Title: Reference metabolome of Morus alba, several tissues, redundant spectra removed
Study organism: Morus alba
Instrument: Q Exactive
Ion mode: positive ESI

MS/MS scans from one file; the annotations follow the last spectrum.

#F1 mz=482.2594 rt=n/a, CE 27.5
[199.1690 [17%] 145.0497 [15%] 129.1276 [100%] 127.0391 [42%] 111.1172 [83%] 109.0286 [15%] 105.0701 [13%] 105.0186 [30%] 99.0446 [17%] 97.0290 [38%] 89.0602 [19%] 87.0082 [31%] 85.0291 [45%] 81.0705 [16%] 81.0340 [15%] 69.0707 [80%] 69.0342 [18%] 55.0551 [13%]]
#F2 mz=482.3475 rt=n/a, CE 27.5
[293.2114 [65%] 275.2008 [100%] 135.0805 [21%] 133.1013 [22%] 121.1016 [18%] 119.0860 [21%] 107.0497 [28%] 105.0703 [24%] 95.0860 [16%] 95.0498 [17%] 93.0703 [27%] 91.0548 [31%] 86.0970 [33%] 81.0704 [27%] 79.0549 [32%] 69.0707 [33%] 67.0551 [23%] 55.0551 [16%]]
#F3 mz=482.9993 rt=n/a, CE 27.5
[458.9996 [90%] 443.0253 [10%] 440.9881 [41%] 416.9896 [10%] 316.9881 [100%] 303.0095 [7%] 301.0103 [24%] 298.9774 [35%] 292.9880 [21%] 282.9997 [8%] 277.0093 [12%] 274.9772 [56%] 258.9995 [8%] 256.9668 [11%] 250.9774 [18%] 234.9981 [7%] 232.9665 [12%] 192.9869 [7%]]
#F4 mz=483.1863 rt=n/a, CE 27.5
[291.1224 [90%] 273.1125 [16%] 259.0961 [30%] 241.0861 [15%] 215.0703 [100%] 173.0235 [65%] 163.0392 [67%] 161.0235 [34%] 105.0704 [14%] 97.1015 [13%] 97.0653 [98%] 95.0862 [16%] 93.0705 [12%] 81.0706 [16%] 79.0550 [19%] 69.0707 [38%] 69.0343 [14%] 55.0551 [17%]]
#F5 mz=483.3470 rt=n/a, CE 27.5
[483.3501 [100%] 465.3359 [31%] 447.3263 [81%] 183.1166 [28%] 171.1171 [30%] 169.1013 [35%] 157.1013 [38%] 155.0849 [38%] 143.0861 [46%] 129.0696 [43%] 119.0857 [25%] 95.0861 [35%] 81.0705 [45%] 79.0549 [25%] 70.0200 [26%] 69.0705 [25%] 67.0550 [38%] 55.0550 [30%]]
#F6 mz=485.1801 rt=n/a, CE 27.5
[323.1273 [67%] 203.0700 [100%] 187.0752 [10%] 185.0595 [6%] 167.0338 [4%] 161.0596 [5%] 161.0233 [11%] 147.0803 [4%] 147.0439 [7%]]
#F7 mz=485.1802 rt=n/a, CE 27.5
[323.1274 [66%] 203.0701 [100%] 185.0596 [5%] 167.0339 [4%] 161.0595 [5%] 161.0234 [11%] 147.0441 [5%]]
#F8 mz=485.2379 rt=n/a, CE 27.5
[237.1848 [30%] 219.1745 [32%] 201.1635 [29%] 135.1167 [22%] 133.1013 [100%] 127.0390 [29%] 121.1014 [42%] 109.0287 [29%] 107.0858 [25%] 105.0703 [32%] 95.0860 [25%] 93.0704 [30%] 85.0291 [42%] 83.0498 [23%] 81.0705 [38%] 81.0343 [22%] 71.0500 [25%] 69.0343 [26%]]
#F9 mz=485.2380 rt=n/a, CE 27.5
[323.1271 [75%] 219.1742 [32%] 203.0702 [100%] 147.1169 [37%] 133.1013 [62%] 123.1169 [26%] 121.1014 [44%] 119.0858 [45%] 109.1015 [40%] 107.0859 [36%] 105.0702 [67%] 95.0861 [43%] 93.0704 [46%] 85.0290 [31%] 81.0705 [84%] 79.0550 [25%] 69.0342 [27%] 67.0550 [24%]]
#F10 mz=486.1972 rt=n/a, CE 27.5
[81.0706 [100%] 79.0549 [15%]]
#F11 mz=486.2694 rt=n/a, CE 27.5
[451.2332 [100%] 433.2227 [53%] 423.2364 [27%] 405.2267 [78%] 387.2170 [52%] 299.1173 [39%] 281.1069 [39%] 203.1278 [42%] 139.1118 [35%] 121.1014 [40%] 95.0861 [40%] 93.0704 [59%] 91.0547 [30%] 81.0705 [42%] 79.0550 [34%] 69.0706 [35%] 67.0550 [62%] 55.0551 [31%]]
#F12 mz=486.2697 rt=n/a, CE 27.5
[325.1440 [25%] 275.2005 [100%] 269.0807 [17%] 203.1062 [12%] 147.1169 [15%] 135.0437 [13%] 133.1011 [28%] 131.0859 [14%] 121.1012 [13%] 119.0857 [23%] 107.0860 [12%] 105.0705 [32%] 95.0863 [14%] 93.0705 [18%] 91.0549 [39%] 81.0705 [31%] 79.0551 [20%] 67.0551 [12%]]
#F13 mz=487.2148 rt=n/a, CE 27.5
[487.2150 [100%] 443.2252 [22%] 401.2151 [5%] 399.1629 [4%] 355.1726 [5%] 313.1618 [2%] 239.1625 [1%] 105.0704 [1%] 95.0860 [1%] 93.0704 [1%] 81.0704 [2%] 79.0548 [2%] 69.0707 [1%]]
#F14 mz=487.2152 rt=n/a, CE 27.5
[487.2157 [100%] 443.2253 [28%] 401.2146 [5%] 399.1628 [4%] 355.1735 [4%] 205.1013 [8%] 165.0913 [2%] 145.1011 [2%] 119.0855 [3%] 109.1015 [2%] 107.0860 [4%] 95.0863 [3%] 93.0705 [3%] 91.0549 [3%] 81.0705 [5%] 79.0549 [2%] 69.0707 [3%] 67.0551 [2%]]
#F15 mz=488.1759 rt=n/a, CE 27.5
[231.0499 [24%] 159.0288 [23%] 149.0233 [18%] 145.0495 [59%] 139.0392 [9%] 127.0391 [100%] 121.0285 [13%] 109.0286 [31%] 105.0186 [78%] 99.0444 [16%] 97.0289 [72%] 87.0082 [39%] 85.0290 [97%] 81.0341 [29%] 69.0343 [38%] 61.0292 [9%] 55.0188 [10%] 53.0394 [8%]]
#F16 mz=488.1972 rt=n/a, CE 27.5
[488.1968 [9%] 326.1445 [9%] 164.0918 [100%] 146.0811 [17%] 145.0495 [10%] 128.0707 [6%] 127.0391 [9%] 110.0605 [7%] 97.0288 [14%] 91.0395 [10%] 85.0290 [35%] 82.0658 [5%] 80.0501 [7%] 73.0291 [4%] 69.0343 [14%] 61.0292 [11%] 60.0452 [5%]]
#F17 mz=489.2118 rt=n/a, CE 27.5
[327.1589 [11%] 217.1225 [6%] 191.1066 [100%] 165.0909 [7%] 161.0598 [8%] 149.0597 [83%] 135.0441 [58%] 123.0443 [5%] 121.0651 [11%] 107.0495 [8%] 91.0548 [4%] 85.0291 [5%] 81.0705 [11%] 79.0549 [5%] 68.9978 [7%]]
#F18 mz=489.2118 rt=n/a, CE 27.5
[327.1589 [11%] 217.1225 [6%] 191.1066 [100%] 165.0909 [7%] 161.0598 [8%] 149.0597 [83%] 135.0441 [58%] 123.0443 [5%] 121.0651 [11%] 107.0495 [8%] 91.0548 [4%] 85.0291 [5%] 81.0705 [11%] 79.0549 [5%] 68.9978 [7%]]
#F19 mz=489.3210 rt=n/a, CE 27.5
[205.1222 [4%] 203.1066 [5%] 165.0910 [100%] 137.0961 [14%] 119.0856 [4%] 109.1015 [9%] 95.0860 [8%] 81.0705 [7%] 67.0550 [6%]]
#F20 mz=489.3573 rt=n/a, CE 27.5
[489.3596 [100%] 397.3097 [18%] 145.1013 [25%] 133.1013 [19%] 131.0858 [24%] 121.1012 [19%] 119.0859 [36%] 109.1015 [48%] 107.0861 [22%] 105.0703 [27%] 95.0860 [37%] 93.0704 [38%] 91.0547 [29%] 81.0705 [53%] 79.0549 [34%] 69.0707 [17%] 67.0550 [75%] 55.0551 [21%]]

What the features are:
F1 (482.2594): Likely formula C21H36O11 ([M+NH4]+, ion C21H40NO11+). Likely class: Fatty Acyls.
Peak formulas, by exact mass: m/z 55.0551 C4H7+; m/z 69.0342 C4H5O+; m/z 69.0707 C5H9+; m/z 81.0340 C5H5O+; m/z 81.0705 C6H9+; m/z 85.0291 C4H5O2+; m/z 87.0082 C3H3O3+; m/z 89.0602 C4H9O2+; m/z 97.0290 C5H5O2+; m/z 99.0446 C5H7O2+; m/z 105.0186 C3H5O4+; m/z 105.0701 C8H9+; m/z 109.0286 C6H5O2+; m/z 111.1172 C8H15+; m/z 127.0391 C6H7O3+; m/z 129.1276 C8H17O+; m/z 145.0497 C6H9O4+; m/z 199.1690 C12H23O2+
F2 (482.3475): Ion formula C27H48NO6+; adduct and structure open. Estimated probability 0.96.
Peak formulas, by exact mass: m/z 55.0551 C4H7+; m/z 67.0551 C5H7+; m/z 69.0707 C5H9+; m/z 79.0549 C6H7+; m/z 81.0704 C6H9+; m/z 91.0548 C7H7+; m/z 93.0703 C7H9+; m/z 95.0498 C6H7O+; m/z 95.0860 C7H11+; m/z 105.0703 C8H9+; m/z 107.0497 C7H7O+; m/z 119.0860 C9H11+; m/z 121.1016 C9H13+; m/z 133.1013 C10H13+; m/z 135.0805 C9H11O+; m/z 275.2008 C18H27O2+; m/z 293.2114 C18H29O3+ loss of C9H19NO3
F3 (482.9993): No annotation.
F4 (483.1863): Likely formula C23H30O11 ([M+H]+, ion C23H31O11+).
Peak formulas, by exact mass: m/z 55.0551 C4H7+; m/z 69.0343 C4H5O+; m/z 69.0707 C5H9+; m/z 79.0550 C6H7+; m/z 81.0706 C6H9+; m/z 93.0705 C7H9+; m/z 95.0862 C7H11+; m/z 97.0653 C6H9O+; m/z 97.1015 C7H13+; m/z 105.0704 C8H9+; m/z 161.0235 C9H5O3+; m/z 163.0392 C9H7O3+; m/z 215.0703 C13H11O3+; m/z 241.0861 C15H13O3+; m/z 259.0961 C15H15O4+; m/z 273.1125 C16H17O4+; m/z 291.1224 C16H19O5+ loss of C7H12O6
F5 (483.3470): Ion formula C31H47O4+; adduct and structure open.
Peak formulas, by exact mass: m/z 55.0550 C4H7+; m/z 67.0550 C5H7+; m/z 69.0705 C5H9+; m/z 79.0549 C6H7+; m/z 81.0705 C6H9+; m/z 95.0861 C7H11+; m/z 119.0857 C9H11+; m/z 129.0696 C10H9+; m/z 143.0861 C11H11+; m/z 155.0849 C12H11+; m/z 157.1013 C12H13+; m/z 169.1013 C13H13+; m/z 171.1171 C13H15+; m/z 183.1166 C14H15+; m/z 447.3263 C31H43O2+ loss of 2 H2O; m/z 465.3359 C31H45O3+ loss of H2O; m/z 483.3501 C31H47O4+ (precursor)
F6 (485.1801): Likely formula C26H28O9 ([M+H]+, ion C26H29O9+). Likely class: Flavonoids. Estimated probability 0.99.
Peak formulas, by exact mass: m/z 147.0439 C9H7O2+; m/z 147.0803 C10H11O+; m/z 161.0233 C9H5O3+; m/z 161.0596 C10H9O2+; m/z 167.0338 C8H7O4+; m/z 185.0595 C12H9O2+; m/z 187.0752 C12H11O2+; m/z 203.0700 C12H11O3+; m/z 323.1273 C20H19O4+ loss of C6H10O5
F7 (485.1802): Likely formula C26H28O9 ([M+H]+, ion C26H29O9+). Likely class: Flavonoids.
Peak formulas, by exact mass: m/z 147.0441 C9H7O2+; m/z 161.0234 C9H5O3+; m/z 161.0595 C10H9O2+; m/z 167.0339 C8H7O4+; m/z 185.0596 C12H9O2+; m/z 203.0701 C12H11O3+; m/z 323.1274 C20H19O4+ loss of C6H10O5
F8 (485.2379): Ion formula C24H37O10+; adduct and structure open.
Peak formulas, by exact mass: m/z 69.0343 C4H5O+; m/z 71.0500 C4H7O+; m/z 81.0343 C5H5O+; m/z 81.0705 C6H9+; m/z 83.0498 C5H7O+; m/z 85.0291 C4H5O2+; m/z 93.0704 C7H9+; m/z 95.0860 C7H11+; m/z 105.0703 C8H9+; m/z 107.0858 C8H11+; m/z 109.0287 C6H5O2+; m/z 121.1014 C9H13+; m/z 127.0390 C6H7O3+; m/z 133.1013 C10H13+; m/z 135.1167 C10H15+; m/z 201.1635 C15H21+; m/z 219.1745 C15H23O+; m/z 237.1848 C15H25O2+
F9 (485.2380): Ion formula C24H37O10+; adduct and structure open. Estimated probability 0.98.
Peak formulas, by exact mass: m/z 67.0550 C5H7+; m/z 69.0342 C4H5O+; m/z 79.0550 C6H7+; m/z 81.0705 C6H9+; m/z 85.0290 C4H5O2+; m/z 93.0704 C7H9+; m/z 95.0861 C7H11+; m/z 105.0702 C8H9+; m/z 107.0859 C8H11+; m/z 109.1015 C8H13+; m/z 119.0858 C9H11+; m/z 121.1014 C9H13+; m/z 123.1169 C9H15+; m/z 133.1013 C10H13+; m/z 147.1169 C11H15+; m/z 203.0702 C12H11O3+; m/z 219.1742 C15H23O+
F10 (486.1972): No annotation.
F11 (486.2694): Likely formula C24H36O9 ([M+NH4]+, ion C24H40NO9+). Estimated probability 0.95.
Peak formulas, by exact mass: m/z 55.0551 C4H7+; m/z 67.0550 C5H7+; m/z 69.0706 C5H9+; m/z 79.0550 C6H7+; m/z 81.0705 C6H9+; m/z 91.0547 C7H7+; m/z 93.0704 C7H9+; m/z 95.0861 C7H11+; m/z 121.1014 C9H13+; m/z 139.1118 C9H15O+; m/z 203.1278 C10H19O4+; m/z 387.2170 C23H31O5+ loss of CH9NO4; m/z 405.2267 C23H33O6+ loss of CH7NO3; m/z 433.2227 C24H33O7+ loss of 2 H2O + NH3; m/z 451.2332 C24H35O8+ loss of H2O + NH3
F12 (486.2697): Likely formula C24H36O9 ([M+NH4]+, ion C24H40NO9+).
Peak formulas, by exact mass: m/z 67.0551 C5H7+; m/z 79.0551 C6H7+; m/z 81.0705 C6H9+; m/z 91.0549 C7H7+; m/z 93.0705 C7H9+; m/z 95.0863 C7H11+; m/z 105.0705 C8H9+; m/z 107.0860 C8H11+; m/z 119.0857 C9H11+; m/z 121.1012 C9H13+; m/z 131.0859 C10H11+; m/z 133.1011 C10H13+; m/z 135.0437 C8H7O2+; m/z 147.1169 C11H15+; m/z 203.1062 C13H15O2+; m/z 275.2005 C18H27O2+
F13 (487.2148): Likely formula C21H36O11 ([M+Na]+, ion C21H36NaO11+).
Peak formulas, by exact mass: m/z 69.0707 C5H9+; m/z 79.0548 C6H7+; m/z 81.0704 C6H9+; m/z 93.0704 C7H9+; m/z 95.0860 C7H11+; m/z 105.0704 C8H9+; m/z 239.1625 C12H24NaO3+; m/z 313.1618 C14H26NaO6+ loss of C7H10O5; m/z 355.1726 C16H28NaO7+ loss of C5H8O4; m/z 399.1629 C17H28NaO9+ loss of C4H8O2; m/z 401.2151 C18H34NaO8+ loss of C3H2O3; m/z 443.2252 C20H36NaO9+ loss of CO2; m/z 487.2150 C21H36NaO11+ (precursor)
F14 (487.2152): Likely formula C21H36O11 ([M+Na]+, ion C21H36NaO11+). Estimated probability 0.91.
Peak formulas, by exact mass: m/z 67.0551 C5H7+; m/z 69.0707 C5H9+; m/z 79.0549 C6H7+; m/z 81.0705 C6H9+; m/z 91.0549 C7H7+; m/z 93.0705 C7H9+; m/z 95.0863 C7H11+; m/z 107.0860 C8H11+; m/z 109.1015 C8H13+; m/z 119.0855 C9H11+; m/z 145.1011 C11H13+; m/z 165.0913 C10H13O2+; m/z 205.1013 C16H13+; m/z 355.1735 C16H28NaO7+ loss of C5H8O4; m/z 399.1628 C17H28NaO9+ loss of C4H8O2; m/z 401.2146 C18H34NaO8+ loss of C3H2O3; m/z 443.2253 C20H36NaO9+ loss of CO2; m/z 487.2157 C21H36NaO11+ (precursor)
F15 (488.1759): Likely formula C21H26O12 ([M+NH4]+, ion C21H30NO12+). Estimated probability 0.96.
Peak formulas, by exact mass: m/z 53.0394 C4H5+; m/z 55.0188 C3H3O+; m/z 61.0292 C2H5O2+; m/z 69.0343 C4H5O+; m/z 81.0341 C5H5O+; m/z 85.0290 C4H5O2+; m/z 87.0082 C3H3O3+; m/z 97.0289 C5H5O2+; m/z 99.0444 C5H7O2+; m/z 105.0186 C3H5O4+; m/z 109.0286 C6H5O2+; m/z 121.0285 C7H5O2+; m/z 127.0391 C6H7O3+; m/z 139.0392 C7H7O3+; m/z 145.0495 C6H9O4+; m/z 149.0233 C8H5O3+; m/z 159.0288 C6H7O5+; m/z 231.0499 C9H11O7+
F16 (488.1972): Likely formula C18H33NO14 ([M+H]+, ion C18H34NO14+). Likely class: Organooxygen compounds. Estimated probability 0.99.
Possible structures for C18H33NO14 [M+H]+ (probability): OCC1NCC(O)C(O)C1OC1OC(CO)C(OC2OC(CO)C(O)C(O)C2O)C(O)C1O, p=7%; OCC1NCC(O)C(OC2OC(CO)C(O)C(OC3OC(CO)C(O)C(O)C3O)C2O)C1O, p=6%; OCC1NCC(O)C(OC2OC(COC3OC(CO)C(O)C(O)C3O)C(O)C(O)C2O)C1O, p=5%; something else, p=82%
Peak formulas, by exact mass: m/z 60.0452 C2H6NO+; m/z 61.0292 C2H5O2+; m/z 69.0343 C4H5O+; m/z 73.0291 C3H5O2+; m/z 80.0501 C5H6N+; m/z 82.0658 C5H8N+; m/z 85.0290 C4H5O2+; m/z 91.0395 C3H7O3+; m/z 97.0288 C5H5O2+; m/z 110.0605 C6H8NO+; m/z 127.0391 C6H7O3+; m/z 128.0707 C6H10NO2+; m/z 145.0495 C6H9O4+; m/z 146.0811 C6H12NO3+; m/z 164.0918 C6H14NO4+; m/z 326.1445 C12H24NO9+ loss of C6H10O5; m/z 488.1968 C18H34NO14+ (precursor)
F17 (489.2118): Likely formula C26H32O9 ([M+H]+, ion C26H33O9+). Estimated probability 0.97.
Peak formulas, by exact mass: m/z 68.9978 C3HO2+; m/z 79.0549 C6H7+; m/z 81.0705 C6H9+; m/z 85.0291 C4H5O2+; m/z 91.0548 C7H7+; m/z 107.0495 C7H7O+; m/z 121.0651 C8H9O+; m/z 123.0443 C7H7O2+; m/z 135.0441 C8H7O2+; m/z 149.0597 C9H9O2+; m/z 161.0598 C10H9O2+; m/z 165.0909 C10H13O2+; m/z 191.1066 C12H15O2+; m/z 217.1225 C14H17O2+; m/z 327.1589 C20H23O4+ loss of C6H10O5
F18 (489.2118): Likely formula C26H32O9 ([M+H]+, ion C26H33O9+).
Peak formulas, by exact mass: m/z 68.9978 C3HO2+; m/z 79.0549 C6H7+; m/z 81.0705 C6H9+; m/z 85.0291 C4H5O2+; m/z 91.0548 C7H7+; m/z 107.0495 C7H7O+; m/z 121.0651 C8H9O+; m/z 123.0443 C7H7O2+; m/z 135.0441 C8H7O2+; m/z 149.0597 C9H9O2+; m/z 161.0598 C10H9O2+; m/z 165.0909 C10H13O2+; m/z 191.1066 C12H15O2+; m/z 217.1225 C14H17O2+; m/z 327.1589 C20H23O4+ loss of C6H10O5
F19 (489.3210): Ion formula C29H45O6+; adduct and structure open. Likely class: Prenol lipids.
Peak formulas, by exact mass: m/z 67.0550 C5H7+; m/z 81.0705 C6H9+; m/z 95.0860 C7H11+; m/z 109.1015 C8H13+; m/z 119.0856 C9H11+; m/z 137.0961 C9H13O+; m/z 165.0910 C10H13O2+; m/z 203.1066 C13H15O2+; m/z 205.1222 C13H17O2+
F20 (489.3573): Ion formula C30H49O5+; adduct and structure open.
Peak formulas, by exact mass: m/z 55.0551 C4H7+; m/z 67.0550 C5H7+; m/z 69.0707 C5H9+; m/z 79.0549 C6H7+; m/z 81.0705 C6H9+; m/z 91.0547 C7H7+; m/z 93.0704 C7H9+; m/z 95.0860 C7H11+; m/z 105.0703 C8H9+; m/z 107.0861 C8H11+; m/z 109.1015 C8H13+; m/z 119.0859 C9H11+; m/z 121.1012 C9H13+; m/z 131.0858 C10H11+; m/z 133.1013 C10H13+; m/z 145.1013 C11H13+; m/z 397.3097 C27H41O2+ loss of C3H8O3; m/z 489.3596 C30H49O5+ (precursor)
